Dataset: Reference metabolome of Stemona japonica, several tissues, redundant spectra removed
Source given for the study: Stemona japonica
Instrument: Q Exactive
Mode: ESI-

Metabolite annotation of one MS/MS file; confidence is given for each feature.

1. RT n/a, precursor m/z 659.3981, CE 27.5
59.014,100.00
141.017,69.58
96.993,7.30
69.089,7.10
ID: No confident match or formula.

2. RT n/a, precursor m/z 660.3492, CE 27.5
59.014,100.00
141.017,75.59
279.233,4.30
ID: No annotation.

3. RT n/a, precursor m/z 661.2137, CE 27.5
163.040,100.00 C9H7O3-
119.050,94.19 C8H7O-
59.014,15.30 C2H3O2-
139.040,9.50 C7H7O3-
547.312,5.10
513.212,4.70 C28H33O9-
209.118,4.30 C12H17O3-
325.093,4.10 C15H17O8-
ID: Ion C32H37O15-, likely [M-H]- of C32H38O15; structure open. Estimated probability 0.87.

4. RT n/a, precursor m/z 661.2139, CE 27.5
163.040,100.00 C9H7O3-
119.050,92.68 C8H7O-
59.014,11.80 C2H3O2-
513.213,4.80 C28H33O9-
617.223,4.30 C31H37O13-
325.093,4.00 C15H17O8-
ID: Ion C32H37O15-, likely [M-H]- of C32H38O15; structure open. Estimated probability 0.87.

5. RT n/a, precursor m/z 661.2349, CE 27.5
205.087,100.00 C12H13O3-
161.097,64.01 C11H13O-
106.042,37.99 C7H6O-•
455.140,32.20 C17H27O14-
59.014,9.40 C2H3O2-
293.088,8.60 C11H17O9-
89.024,8.30 C3H5O3-
99.009,8.30 C4H3O3-
71.014,7.60 C3H3O2-
191.056,6.60 C7H11O6-
125.024,6.40 C6H5O3-
149.045,6.20 C5H9O5-
113.024,5.70 C5H5O3-
661.235,4.50 C29H41O17- (precursor)
150.032,4.30
ID: Ion formula C29H41O17-; adduct and structure open. Estimated probability 1.00.

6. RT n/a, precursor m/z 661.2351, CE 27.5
205.087,100.00 C12H13O3-
161.097,62.40 C11H13O-
106.042,34.91 C7H6O-•
455.141,29.10 C17H27O14-
89.024,10.40 C3H5O3-
59.014,9.20 C2H3O2-
99.009,7.60 C4H3O3-
293.087,7.30 C11H17O9-
71.014,7.10 C3H3O2-
191.056,6.10 C7H11O6-
149.045,5.70 C5H9O5-
125.024,5.40 C6H5O3-
661.233,5.00 C29H41O17- (precursor)
113.024,4.60 C5H5O3-
150.032,4.50
335.098,4.40 C13H19O10-
251.165,4.10 C15H23O3-
ID: Ion formula C29H41O17-; adduct and structure open. Estimated probability 1.00.

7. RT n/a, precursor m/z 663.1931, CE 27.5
387.108,100.00 C20H19O8-
193.050,80.62 C10H9O4-
178.027,37.40 C9H6O4-•
134.037,28.00 C8H6O2-•
108.022,12.10 C6H4O2-•
123.045,10.60 C7H7O2-
149.061,10.10 C9H9O2-
369.096,7.60
388.112,6.40
113.024,6.00 C5H5O3-
150.032,5.70
68.998,5.00 C3HO2-
357.098,4.70 C19H17O7-
ID: Ion formula C31H35O16-; adduct and structure open. Estimated probability 0.97.

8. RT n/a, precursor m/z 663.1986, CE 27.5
159.030,100.00 C6H7O5-
115.040,49.19 C5H7O3-
71.050,4.60 C4H7O-
ID: Formula only (level 4): ion C24H39O21-; adduct uncertain.

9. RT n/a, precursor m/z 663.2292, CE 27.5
387.145,100.00 C21H23O7-
151.040,30.10 C8H7O3-
181.050,29.91 C9H9O4-
166.027,25.49 C8H6O4-•
113.024,18.30 C5H5O3-
136.017,17.80 C7H4O3-•
151.004,6.50
372.121,6.10
357.097,5.10 C19H17O7-
388.148,5.10
69.035,4.50 C4H5O-
ID: Ion C32H39O15-, likely [M-H]- of C32H40O15; structure open. Estimated probability 0.73.

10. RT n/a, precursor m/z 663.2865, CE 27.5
549.255,100.00 C25H41O13-
59.014,90.19 C2H3O2-
89.024,56.30 C3H5O3-
71.014,50.20 C3H3O2-
113.024,49.39 C5H5O3-
101.024,29.39 C4H5O3-
119.035,24.40 C4H7O4-
179.056,24.19 C6H11O6-
663.286,11.50 C30H47O16- (precursor)
85.029,11.40 C4H5O2-
69.035,8.40 C4H5O-
550.258,7.00
161.046,6.90 C6H9O5-
143.035,4.70 C6H7O4-
387.204,4.60 C19H31O8-
ID: Ion formula C30H47O16-; adduct and structure open. Estimated probability 1.00.

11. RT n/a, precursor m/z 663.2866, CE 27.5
549.255,100.00 C25H41O13-
59.014,74.32 C2H3O2-
89.024,39.40 C3H5O3-
113.024,39.31 C5H5O3-
71.014,36.21 C3H3O2-
101.024,26.00 C4H5O3-
119.035,15.30 C4H7O4-
179.056,10.30 C6H11O6-
69.035,8.10 C4H5O-
550.257,7.70
85.029,7.20 C4H5O2-
161.046,6.60 C6H9O5-
663.287,5.70 C30H47O16- (precursor)
387.205,5.10
392.206,4.90
73.029,4.10 C3H5O2-
ID: Ion formula C30H47O16-; adduct and structure open. Estimated probability 1.00.

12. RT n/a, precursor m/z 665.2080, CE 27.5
417.155,100.00 C22H25O8-
181.051,65.82 C9H9O4-
166.027,54.39 C8H6O4-•
151.004,15.00
418.159,14.50
387.109,12.90 C20H19O8-
137.024,6.90 C7H5O3-
402.133,6.90
665.207,6.90 C31H37O16- (precursor)
59.014,5.50 C2H3O2-
152.012,4.80
71.014,4.30 C3H3O2-
ID: Ion C31H37O16-, likely [M-H]- of C31H38O16; structure open. Estimated probability 0.97.
Chance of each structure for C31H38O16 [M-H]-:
  COc1cc(C2OCC3C(c4cc(OC)c(OC5OC(COC(=O)CC(=O)O)C(O)C(O)C5O)c(OC)c4)OCC23)cc(OC)c1O (in silico) 0.16
  not listed 0.84

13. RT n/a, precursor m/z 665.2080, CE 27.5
417.155,100.00 C22H25O8-
181.051,65.82 C9H9O4-
166.027,54.39 C8H6O4-•
151.004,15.00
418.159,14.50
387.109,12.90 C20H19O8-
137.024,6.90 C7H5O3-
402.133,6.90
665.207,6.90 C31H37O16- (precursor)
59.014,5.50 C2H3O2-
152.012,4.80
71.014,4.30 C3H3O2-
ID: Ion C31H37O16-, likely [M-H]- of C31H38O16; structure open. Class: Lignan glycosides. Estimated probability 0.97.
Chance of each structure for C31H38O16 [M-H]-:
  COc1cc(C2OCC3C(c4cc(OC)c(OC5OC(COC(=O)CC(=O)O)C(O)C(O)C5O)c(OC)c4)OCC23)cc(OC)c1O (in silico) 0.16
  not listed 0.84

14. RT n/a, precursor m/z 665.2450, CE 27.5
255.139,100.00 C17H19O2-
164.084,9.70
399.181,5.60 C23H27O6-
256.142,4.90
ID: Tentative composition C32H41O15-. Estimated probability 0.52.

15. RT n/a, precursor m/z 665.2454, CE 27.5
341.139,100.00 C20H21O5-
221.082,62.50 C12H13O4-
503.192,36.89 C26H31O10-
177.092,34.69 C11H13O2-
159.081,6.10 C11H11O-
82.954,6.00
342.144,4.80
191.056,4.60 C7H11O6-
61.988,4.10
ID: Ion formula C32H41O15-; adduct and structure open. Estimated probability 0.96.

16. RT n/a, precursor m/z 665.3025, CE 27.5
561.291,100.00 C27H45O12-
59.014,87.40 C2H3O2-
579.302,62.70 C27H47O13-
71.014,51.81 C3H3O2-
113.024,31.10 C5H5O3-
89.024,29.00 C3H5O3-
101.024,28.81 C4H5O3-
85.029,23.71 C4H5O2-
621.313,19.80 C29H49O14-
73.030,12.81 C3H5O2-
161.045,11.00 C6H9O5-
119.035,9.20 C4H7O4-
83.014,6.90 C4H3O2-
417.250,6.40 C21H37O8-
379.198,5.40 C17H31O9-
399.237,5.40
143.035,5.20 C6H7O4-
95.014,4.90 C5H3O2-
562.296,4.70
ID: Ion formula C30H49O16-; adduct and structure open. Estimated probability 0.95.

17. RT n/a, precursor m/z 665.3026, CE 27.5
59.014,100.00 C2H3O2-
561.291,71.68 C27H45O12-
71.014,59.08 C3H3O2-
579.302,53.32 C27H47O13-
101.024,39.50 C4H5O3-
89.024,37.01 C3H5O3-
113.024,35.50 C5H5O3-
85.029,26.49 C4H5O2-
379.197,26.39 C17H31O9-
621.312,17.00 C29H49O14-
73.029,16.39 C3H5O2-
161.046,12.60 C6H9O5-
119.035,11.50 C4H7O4-
551.316,8.60
179.057,7.30 C6H11O6-
143.035,6.60 C6H7O4-
349.186,6.60 C16H29O8-
83.014,6.50 C4H3O2-
95.014,6.30 C5H3O2-
87.009,6.20 C3H3O3-
99.009,5.40 C4H3O3-
417.250,5.40 C21H37O8-
ID: Ion formula C30H49O16-; adduct and structure open. Estimated probability 0.95.

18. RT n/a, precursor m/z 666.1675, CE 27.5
197.045,100.00 C9H9O5-
121.030,28.39 C7H5O2-
153.056,24.10 C8H9O3-
71.014,12.10 C3H3O2-
115.004,7.20 C4H3O4-
313.057,6.60 C13H13O9-
182.022,4.50
ID: Tentative composition C29H32NO17-. Estimated probability 0.51.

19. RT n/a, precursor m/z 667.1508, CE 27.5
197.045,100.00 C9H9O5-
121.030,28.00 C7H5O2-
153.056,22.40 C8H9O3-
191.056,16.39 C7H11O6-
71.014,12.20 C3H3O2-
313.056,8.60 C13H13O9-
115.004,7.00 C4H3O4-
182.022,4.20
ID: Ion C29H31O18-, likely [M-H]- of C29H32O18; structure open. Estimated probability 0.96.

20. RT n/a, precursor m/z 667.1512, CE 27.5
197.045,100.00 C9H9O5-
121.030,25.71 C7H5O2-
153.056,22.30 C8H9O3-
173.045,12.00 C7H9O5-
71.014,11.70 C3H3O2-
353.087,10.90 C16H17O9-
313.056,9.60 C13H13O9-
179.035,8.00 C9H7O4-
115.004,7.80 C4H3O4-
135.045,7.50 C8H7O2-
191.056,6.60 C7H11O6-
182.022,4.50
ID: Ion C29H31O18-, likely [M-H]- of C29H32O18; structure open. Estimated probability 0.96.
